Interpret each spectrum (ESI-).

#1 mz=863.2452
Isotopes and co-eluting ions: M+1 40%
431.1812 [100] = C34H23-
Which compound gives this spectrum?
Likely formula C18H24O12 ([2M-H]-, ion C36H47O24-). Another ion of the same compound would help confirm this. (p = 0.91). RT = 29.7 min Energy setting: 35.

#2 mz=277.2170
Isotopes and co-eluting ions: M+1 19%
191.1365 [4]
233.2271 [100] = C17H29- (CO2 lost)
257.1784 [7]
259.2085 [41]
What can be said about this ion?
Likely formula C18H30O2 ([M-H]-, ion C18H29O2-). (p = 0.92). RT = 80.5 min Energy setting: 35.

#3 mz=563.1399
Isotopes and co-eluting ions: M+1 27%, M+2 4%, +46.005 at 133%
269.0514 [100] = C8H13O10-
431.1807 [19]
443.1876 [4]
Which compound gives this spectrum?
Likely formula C26H28O14 ([M-H]-, ion C26H27O14-). (p = 0.92). RT = 47.4 min Energy setting: 35.
Candidates for C26H28O14 [M-H]-, with the chance of each: Apiin, O=c1cc(-c2ccc(O)cc2)oc2cc(OC3OC(CO)C(O)C(O)C3OC3OCC(O)(CO)C3O)cc(O)c12: 0.18; other: 0.82

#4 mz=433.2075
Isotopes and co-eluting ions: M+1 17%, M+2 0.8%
160.9907 [5]
225.1558 [8]
387.2032 [100] = C19H31O8- (CH2O2 lost)
Identity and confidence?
The ion is C20H33O10-. (p = 0.90). RT = 38.5 min Energy setting: 35.

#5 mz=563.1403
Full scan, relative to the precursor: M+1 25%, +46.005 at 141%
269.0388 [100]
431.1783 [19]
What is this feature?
The ion is C26H27O14-. (p = 0.99). RT = 45.3 min Energy setting: 35.
Candidates for C26H28O14 [M-H]-, with the chance of each: Apiin, O=c1cc(-c2ccc(O)cc2)oc2cc(OC3OC(CO)C(O)C(O)C3OC3OCC(O)(CO)C3O)cc(O)c12: 0.13; O=c1cc(-c2ccc(O)cc2)oc2cc(OC3OC(CO)C(OC4OCC(O)(CO)C4O)C(O)C3O)cc(O)c12: 0.04; O=c1cc(-c2ccc(OC3OC(CO)C(OC4OC(CO)C(O)C4O)C(O)C3O)cc2)oc2cc(O)cc(O)c12: 0.04; other: 0.79

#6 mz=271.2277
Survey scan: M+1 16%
169.0029 [5]
208.9837 [5]
225.2226 [100] = C15H29O- (CH2O2 lost)
227.0617 [38]
235.1017 [6]
241.2871 [4]
243.1793 [9]
253.3023 [35]
255.1856 [5]
What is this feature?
The ion is C16H31O3-. (p = 0.93). RT = 97.4 min Energy setting: 35.

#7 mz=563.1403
269.0455 [100] = C15H9O5-
431.2001 [17]
Identity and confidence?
Likely formula C26H28O14 ([M-H]-, ion C26H27O14-). (p = 0.93). RT = 81.1 min Energy setting: 35.
Candidates for C26H28O14 [M-H]-, with the chance of each: Apiin, O=c1cc(-c2ccc(O)cc2)oc2cc(OC3OC(CO)C(O)C(O)C3OC3OCC(O)(CO)C3O)cc(O)c12: 0.30; O=c1cc(-c2ccc(O)cc2)oc2cc(OC3OC(CO)C(OC4OCC(O)(CO)C4O)C(O)C3O)cc(O)c12: 0.05; O=c1cc(-c2ccc(OC3OC(CO)C(OC4OC(CO)C(O)C4O)C(O)C3O)cc2)oc2cc(O)cc(O)c12: 0.05; lucidin 3-O-beta-primveroside, O=C1c2ccccc2C(=O)c2c1cc(OC1OC(COC3OCC(O)C(O)C3O)C(O)C(O)C1O)c(CO)c2O: 0.05; O=c1cc(-c2ccc(O)cc2)oc2cc(OC3OC(CO)C(O)C(O)C3OC3OCC(O)C(O)C3O)cc(O)c12: 0.04; other: 0.51

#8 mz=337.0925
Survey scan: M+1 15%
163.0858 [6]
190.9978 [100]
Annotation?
The ion is C16H17O8-. (p = 0.93). RT = 42.3 min Energy setting: 35.

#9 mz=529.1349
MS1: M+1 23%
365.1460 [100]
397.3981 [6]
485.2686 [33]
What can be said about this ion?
Unknown. RT = 53.6 min Energy setting: 35.

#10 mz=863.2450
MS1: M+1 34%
431.1555 [100] = C19H27O11-
432.2594 [9]
Which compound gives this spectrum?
Likely formula C18H24O12 ([2M-H]-, ion C36H47O24-). Another ion of the same compound would help confirm this. (p = 0.90). RT = 30.1 min Energy setting: 35.

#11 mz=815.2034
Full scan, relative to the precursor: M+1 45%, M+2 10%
653.1858 [100] = C33H33O14- (C5H6O6 lost)
Which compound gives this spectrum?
The ion is C38H39O20-. (p = 0.96). RT = 44.5 min Energy setting: 35.

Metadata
Listed for the study as a whole: Petroselinum crispum, blank sample
MS platform: LTQ-FT (Thermo Fisher Scientific)
Sample metadata: tissue: shoot; treatment: cultivation shelf grown, 15N labeled; organism: Petroselinum crispum
Title: LC-MS analysis of parsley
